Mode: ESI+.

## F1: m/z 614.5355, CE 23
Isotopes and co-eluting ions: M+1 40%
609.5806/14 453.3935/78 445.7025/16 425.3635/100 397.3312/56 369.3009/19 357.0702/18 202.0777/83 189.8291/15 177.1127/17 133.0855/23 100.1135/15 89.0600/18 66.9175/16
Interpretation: C36H72NO6+; most likely C36H68O6 as [M+NH4]+. No structure assigned. RT 1278 s.
Peak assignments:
453.3935: C28H53O4+
425.3635: C26H49O4+
397.3312: C24H45O4+
369.3009: C22H41O4+

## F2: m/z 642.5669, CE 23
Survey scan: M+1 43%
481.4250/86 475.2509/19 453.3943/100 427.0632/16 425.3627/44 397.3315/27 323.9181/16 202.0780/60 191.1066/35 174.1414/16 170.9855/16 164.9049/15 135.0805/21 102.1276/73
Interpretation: The ion is C38H76NO6+. Likely class: Glycerolipids. RT 1288 s.
Peak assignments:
481.4250: C30H57O4+
453.3943: C28H53O4+
425.3627: C26H49O4+
397.3315: C24H45O4+
191.1066: C12H15O2+
135.0805: C9H11O+

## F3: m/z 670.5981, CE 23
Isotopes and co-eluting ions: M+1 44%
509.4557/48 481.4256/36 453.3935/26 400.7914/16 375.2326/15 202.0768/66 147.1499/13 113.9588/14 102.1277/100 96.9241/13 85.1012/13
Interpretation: The ion is C40H80NO6+. Likely class: Glycerolipids. RT 1263 s.
Peak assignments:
509.4557: C32H61O4+
481.4256: C30H57O4+
453.3935: C28H53O4+
85.1012: C6H13+

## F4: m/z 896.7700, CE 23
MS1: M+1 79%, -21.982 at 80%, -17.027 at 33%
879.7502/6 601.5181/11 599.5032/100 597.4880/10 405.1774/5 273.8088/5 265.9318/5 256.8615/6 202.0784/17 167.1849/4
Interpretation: [M+NH4]+ of TG 54:6, C57H98O6 (rule-based lipid annotation). Only the total of carbons and double bonds is known. RT 1274 s.
Peak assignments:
601.5181: C39H69O4+
599.5032: C39H67O4+
597.4880: C39H65O4+

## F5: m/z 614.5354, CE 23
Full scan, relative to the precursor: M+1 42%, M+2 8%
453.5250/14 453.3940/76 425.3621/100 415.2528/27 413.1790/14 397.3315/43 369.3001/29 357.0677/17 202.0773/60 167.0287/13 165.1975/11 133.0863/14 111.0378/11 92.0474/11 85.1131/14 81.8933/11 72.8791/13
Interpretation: C36H72NO6+; most likely C36H68O6 as [M+NH4]+. No structure assigned. RT 1256 s.
Peak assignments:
453.3940: C28H53O4+
425.3621: C26H49O4+
397.3315: C24H45O4+
369.3001: C22H41O4+

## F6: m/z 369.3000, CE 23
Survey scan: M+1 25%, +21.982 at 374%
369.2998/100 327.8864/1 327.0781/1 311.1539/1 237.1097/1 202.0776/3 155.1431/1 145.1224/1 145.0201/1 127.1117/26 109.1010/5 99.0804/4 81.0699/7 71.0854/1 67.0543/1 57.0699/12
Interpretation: The ion is C22H41O4+. Likely class: Fatty Acyls. May be an in-source fragment. RT 1268 s.
Peak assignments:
369.2998: C22H41O4+ precursor
155.1431: C10H19O+
145.1224: C8H17O2+
127.1117: C8H15O+
109.1010: C8H13+
99.0804: C6H11O+
81.0699: C6H9+
57.0699: C4H9+

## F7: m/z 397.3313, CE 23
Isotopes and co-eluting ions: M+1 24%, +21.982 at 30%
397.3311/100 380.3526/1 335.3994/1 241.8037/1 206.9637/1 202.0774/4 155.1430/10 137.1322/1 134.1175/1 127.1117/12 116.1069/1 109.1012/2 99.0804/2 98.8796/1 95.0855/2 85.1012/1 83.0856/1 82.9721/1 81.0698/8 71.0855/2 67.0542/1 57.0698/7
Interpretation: The ion is C24H45O4+. May be an in-source fragment. RT 1282 s.
Peak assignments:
397.3311: C24H45O4+ precursor
155.1430: C10H19O+
137.1322: C10H17+
127.1117: C8H15O+
109.1012: C8H13+
99.0804: C6H11O+
95.0855: C7H11+
85.1012: C6H13+
83.0856: C6H11+
81.0698: C6H9+
71.0855: C5H11+
67.0542: C5H7+
57.0698: C4H9+

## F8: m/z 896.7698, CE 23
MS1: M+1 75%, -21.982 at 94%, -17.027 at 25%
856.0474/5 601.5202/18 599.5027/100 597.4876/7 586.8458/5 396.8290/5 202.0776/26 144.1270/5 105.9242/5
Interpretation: [M+NH4]+ of TG 54:6, C57H98O6 (rule-based lipid annotation). Only the total of carbons and double bonds is known. RT 1262 s.
Peak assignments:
601.5202: C39H69O4+
599.5027: C39H67O4+
597.4876: C39H65O4+

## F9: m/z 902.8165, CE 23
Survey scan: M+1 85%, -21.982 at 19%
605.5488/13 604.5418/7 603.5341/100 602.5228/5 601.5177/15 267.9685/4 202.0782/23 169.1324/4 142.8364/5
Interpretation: triacylglycerol; TG 54:3; C57H104O6; [M+NH4]+. RT 1282 s.
Peak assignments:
605.5488: C39H73O4+
603.5341: C39H71O4+
601.5177: C39H69O4+

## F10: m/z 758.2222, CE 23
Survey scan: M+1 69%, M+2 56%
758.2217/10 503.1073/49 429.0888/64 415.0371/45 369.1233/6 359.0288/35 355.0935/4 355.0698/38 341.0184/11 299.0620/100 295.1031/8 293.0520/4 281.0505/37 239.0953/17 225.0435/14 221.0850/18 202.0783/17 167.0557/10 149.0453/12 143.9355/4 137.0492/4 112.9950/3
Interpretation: Unassigned. RT 1287 s.

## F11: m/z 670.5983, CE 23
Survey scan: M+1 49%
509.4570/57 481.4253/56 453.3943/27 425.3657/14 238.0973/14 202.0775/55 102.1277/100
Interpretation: The ion is C40H80NO6+. Likely class: Glycerolipids. RT 1274 s.
Peak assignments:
509.4570: C32H61O4+
481.4253: C30H57O4+
453.3943: C28H53O4+

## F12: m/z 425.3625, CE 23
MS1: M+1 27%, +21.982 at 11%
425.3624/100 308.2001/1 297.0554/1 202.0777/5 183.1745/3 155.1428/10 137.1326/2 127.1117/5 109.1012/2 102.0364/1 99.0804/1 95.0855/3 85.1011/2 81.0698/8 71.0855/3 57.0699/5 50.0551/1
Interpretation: The ion is C26H49O4+. May be an in-source fragment. RT 1266 s.
Peak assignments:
425.3624: C26H49O4+ precursor
183.1745: C12H23O+
155.1428: C10H19O+
137.1326: C10H17+
127.1117: C8H15O+
109.1012: C8H13+
99.0804: C6H11O+
95.0855: C7H11+
85.1011: C6H13+
81.0698: C6H9+
71.0855: C5H11+
57.0699: C4H9+

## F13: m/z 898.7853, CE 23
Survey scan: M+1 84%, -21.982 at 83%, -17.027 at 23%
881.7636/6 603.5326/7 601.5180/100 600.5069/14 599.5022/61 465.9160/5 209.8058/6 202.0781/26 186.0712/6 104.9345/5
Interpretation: triacylglycerol; TG 54:5; C57H100O6; [M+NH4]+. RT 1285 s.
Peak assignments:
601.5180: C39H69O4+
599.5022: C39H67O4+

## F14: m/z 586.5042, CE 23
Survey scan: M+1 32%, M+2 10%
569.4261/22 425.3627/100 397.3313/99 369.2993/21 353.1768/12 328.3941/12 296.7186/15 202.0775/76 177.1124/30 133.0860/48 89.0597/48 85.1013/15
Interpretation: Tentative composition C34H68NO6+. RT 1267 s.
Peak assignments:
425.3627: C26H49O4+
397.3313: C24H45O4+
369.2993: C22H41O4+
85.1013: C6H13+

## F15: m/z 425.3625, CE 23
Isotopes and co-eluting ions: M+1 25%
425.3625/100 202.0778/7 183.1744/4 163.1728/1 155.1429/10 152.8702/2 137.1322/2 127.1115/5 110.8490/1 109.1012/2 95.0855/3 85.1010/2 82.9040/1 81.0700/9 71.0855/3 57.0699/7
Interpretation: The ion is C26H49O4+. May be an in-source fragment. RT 1287 s.
Peak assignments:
425.3625: C26H49O4+ precursor
183.1744: C12H23O+
155.1429: C10H19O+
137.1322: C10H17+
127.1115: C8H15O+
109.1012: C8H13+
95.0855: C7H11+
85.1010: C6H13+
81.0700: C6H9+
71.0855: C5H11+
57.0699: C4H9+

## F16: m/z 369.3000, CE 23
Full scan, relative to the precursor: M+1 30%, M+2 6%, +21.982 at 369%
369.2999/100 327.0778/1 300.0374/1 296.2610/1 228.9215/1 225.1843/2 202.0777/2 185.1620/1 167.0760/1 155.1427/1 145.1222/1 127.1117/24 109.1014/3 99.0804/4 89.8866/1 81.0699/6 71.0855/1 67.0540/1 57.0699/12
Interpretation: The ion is C22H41O4+. May be an in-source fragment. RT 1257 s.
Peak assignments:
369.2999: C22H41O4+ precursor
225.1843: C14H25O2+
155.1427: C10H19O+
145.1222: C8H17O2+
127.1117: C8H15O+
109.1014: C8H13+
99.0804: C6H11O+
81.0699: C6H9+
71.0855: C5H11+
57.0699: C4H9+

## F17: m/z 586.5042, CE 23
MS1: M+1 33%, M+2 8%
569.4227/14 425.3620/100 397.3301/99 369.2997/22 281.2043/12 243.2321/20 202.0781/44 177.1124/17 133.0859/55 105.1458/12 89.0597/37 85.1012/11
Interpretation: Tentative composition C34H68NO6+. RT 1288 s.
Peak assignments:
425.3620: C26H49O4+
397.3301: C24H45O4+
369.2997: C22H41O4+
243.2321: C15H31O2+
85.1012: C6H13+

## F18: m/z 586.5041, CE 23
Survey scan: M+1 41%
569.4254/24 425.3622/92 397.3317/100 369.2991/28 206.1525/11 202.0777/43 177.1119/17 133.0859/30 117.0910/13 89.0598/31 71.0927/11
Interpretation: Tentative composition C34H68NO6+. RT 1277 s.
Peak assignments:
425.3622: C26H49O4+
397.3317: C24H45O4+
369.2991: C22H41O4+
117.0910: C6H13O2+

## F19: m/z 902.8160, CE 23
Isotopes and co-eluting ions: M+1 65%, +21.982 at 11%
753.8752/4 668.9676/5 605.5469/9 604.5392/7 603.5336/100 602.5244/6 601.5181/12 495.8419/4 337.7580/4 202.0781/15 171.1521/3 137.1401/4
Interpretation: [M+NH4]+ of TG 54:3, C57H104O6 (rule-based lipid annotation). RT 1269 s.
Peak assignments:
603.5336: C39H71O4+
601.5181: C39H69O4+

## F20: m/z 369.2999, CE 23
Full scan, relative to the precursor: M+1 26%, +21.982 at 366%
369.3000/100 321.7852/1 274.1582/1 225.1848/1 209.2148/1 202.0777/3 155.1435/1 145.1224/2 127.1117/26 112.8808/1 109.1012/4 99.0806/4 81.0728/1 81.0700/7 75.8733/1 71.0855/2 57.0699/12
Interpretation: The ion is C22H41O4+. Likely class: Fatty Acyls. May be an in-source fragment. RT 1279 s.
Peak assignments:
369.3000: C22H41O4+ precursor
225.1848: C14H25O2+
155.1435: C10H19O+
145.1224: C8H17O2+
127.1117: C8H15O+
109.1012: C8H13+
99.0806: C6H11O+
81.0700: C6H9+
71.0855: C5H11+
57.0699: C4H9+

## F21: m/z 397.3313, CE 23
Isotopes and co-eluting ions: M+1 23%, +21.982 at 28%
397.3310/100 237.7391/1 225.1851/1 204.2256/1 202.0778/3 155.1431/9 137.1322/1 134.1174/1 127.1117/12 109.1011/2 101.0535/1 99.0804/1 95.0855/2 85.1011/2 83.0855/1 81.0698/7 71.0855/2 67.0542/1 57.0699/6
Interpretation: The ion is C24H45O4+. May be an in-source fragment. RT 1272 s.
Peak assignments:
397.3310: C24H45O4+ precursor
225.1851: C14H25O2+
155.1431: C10H19O+
137.1322: C10H17+
127.1117: C8H15O+
109.1011: C8H13+
99.0804: C6H11O+
95.0855: C7H11+
85.1011: C6H13+
83.0855: C6H11+
81.0698: C6H9+
71.0855: C5H11+
67.0542: C5H7+
57.0699: C4H9+

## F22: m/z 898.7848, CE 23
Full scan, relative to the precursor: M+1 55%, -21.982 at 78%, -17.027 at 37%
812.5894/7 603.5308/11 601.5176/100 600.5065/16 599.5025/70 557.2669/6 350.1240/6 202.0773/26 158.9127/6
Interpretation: triacylglycerol; TG 54:5; C57H100O6; [M+NH4]+. RT 1274 s.
Peak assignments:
601.5176: C39H69O4+
599.5025: C39H67O4+

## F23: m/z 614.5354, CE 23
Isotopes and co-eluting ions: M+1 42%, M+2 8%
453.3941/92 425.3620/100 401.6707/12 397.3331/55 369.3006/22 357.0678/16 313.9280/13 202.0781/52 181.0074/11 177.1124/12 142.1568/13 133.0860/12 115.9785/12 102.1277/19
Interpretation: C36H72NO6+; most likely C36H68O6 as [M+NH4]+. No structure assigned. RT 1267 s.
Peak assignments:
453.3941: C28H53O4+
425.3620: C26H49O4+
369.3006: C22H41O4+

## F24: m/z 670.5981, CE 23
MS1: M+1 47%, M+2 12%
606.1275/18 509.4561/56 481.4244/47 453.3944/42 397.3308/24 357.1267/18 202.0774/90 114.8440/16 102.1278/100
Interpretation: The ion is C40H80NO6+. RT 1285 s.
Peak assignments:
509.4561: C32H61O4+
481.4244: C30H57O4+
453.3944: C28H53O4+
397.3308: C24H45O4+

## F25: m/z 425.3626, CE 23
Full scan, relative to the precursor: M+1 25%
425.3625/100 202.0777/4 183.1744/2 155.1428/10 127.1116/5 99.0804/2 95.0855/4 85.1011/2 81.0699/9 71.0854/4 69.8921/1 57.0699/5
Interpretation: The ion is C26H49O4+. May be an in-source fragment. RT 1277 s.
Peak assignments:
425.3625: C26H49O4+ precursor
183.1744: C12H23O+
155.1428: C10H19O+
127.1116: C8H15O+
99.0804: C6H11O+
95.0855: C7H11+
85.1011: C6H13+
81.0699: C6H9+
71.0854: C5H11+
57.0699: C4H9+

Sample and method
Species: Homo sapiens
MS platform: Thermo Orbitrap Exploris 240
Study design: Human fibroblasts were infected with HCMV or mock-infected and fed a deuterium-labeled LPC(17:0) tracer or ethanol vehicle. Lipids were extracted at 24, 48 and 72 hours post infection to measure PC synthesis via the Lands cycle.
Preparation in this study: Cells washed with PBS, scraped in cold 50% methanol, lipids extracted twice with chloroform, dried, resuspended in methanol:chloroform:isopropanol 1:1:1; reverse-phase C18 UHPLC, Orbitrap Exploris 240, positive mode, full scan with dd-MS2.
Sample: time: 24 hours post infection; treatment: HCMV infection (TB40/E-GFP); strain: HFF-hTERT fibroblasts; material: cultured fibroblast cells
Study: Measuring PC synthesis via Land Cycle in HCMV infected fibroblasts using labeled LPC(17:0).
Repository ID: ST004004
